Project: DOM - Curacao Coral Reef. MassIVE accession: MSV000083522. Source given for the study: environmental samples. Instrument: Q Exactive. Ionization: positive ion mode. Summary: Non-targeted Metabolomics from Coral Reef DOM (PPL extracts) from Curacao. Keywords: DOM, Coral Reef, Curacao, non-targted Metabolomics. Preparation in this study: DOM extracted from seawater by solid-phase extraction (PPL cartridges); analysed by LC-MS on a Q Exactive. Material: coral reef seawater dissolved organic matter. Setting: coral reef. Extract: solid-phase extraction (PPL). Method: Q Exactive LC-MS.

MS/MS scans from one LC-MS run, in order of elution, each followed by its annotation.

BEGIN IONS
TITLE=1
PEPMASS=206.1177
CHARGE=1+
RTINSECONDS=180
160.1122 1 C11H14N+ (CH2O2 lost)
162.0913 6 C10H12NO+ (C2H4O lost)
174.0913 2 C11H12NO+ (CH4O lost)
178.0498 5
188.1069 6 C12H14NO+ (H2O lost)
188.1424 1
190.0861 18 C11H12NO2+ (CH4 lost)
191.0940 14 C11H13NO2+•
206.1176 100 C12H16NO2+ (precursor)
END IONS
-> Composition C12H16NO2+; not identified further.

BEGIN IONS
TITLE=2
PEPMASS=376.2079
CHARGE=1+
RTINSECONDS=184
108.0807 6 C7H10N+
134.0599 17 C8H8NO+
138.0548 7 C7H8NO2+
176.0703 10 C10H10NO2+
193.0978 7 C10H13N2O2+
194.0810 21 C10H12NO3+
235.1083 11
236.0916 8
253.1188 9
295.1277 12
327.1550 49 C15H23N2O6+ (CH7NO lost)
344.1818 11 C15H26N3O6+ (CH4O lost)
359.1807 7 C16H27N2O7+ (NH3 lost)
376.2096 100 C16H30N3O7+ (precursor)
END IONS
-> Formula only (level 4): ion C16H30N3O7+; adduct uncertain.

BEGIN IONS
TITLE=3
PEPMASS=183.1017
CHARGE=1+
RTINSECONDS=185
93.0699 30 C7H9+ (C3H6O3 lost)
95.0855 38 C7H11+ (C3H4O3 lost)
97.0648 33 C6H9O+ (C4H6O2 lost)
99.0441 100 C5H7O2+ (C5H8O lost)
109.1012 23 C8H13+ (C2H2O3 lost)
113.9637 31
119.0855 22 C9H11+ (CH2O2 + H2O lost)
123.0804 63 C8H11O+ (C2H4O2 lost)
125.0597 96 C7H9O2+ (C3H6O lost)
137.0960 64 C9H13O+ (CH2O2 lost)
147.0804 27 C10H11O+ (2 H2O lost)
155.1066 36 C9H15O2+ (CO lost)
165.0909 84 C10H13O2+ (H2O lost)
183.1011 54 C10H15O3+ (precursor)
END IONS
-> Composition C10H15O3+; not identified further.
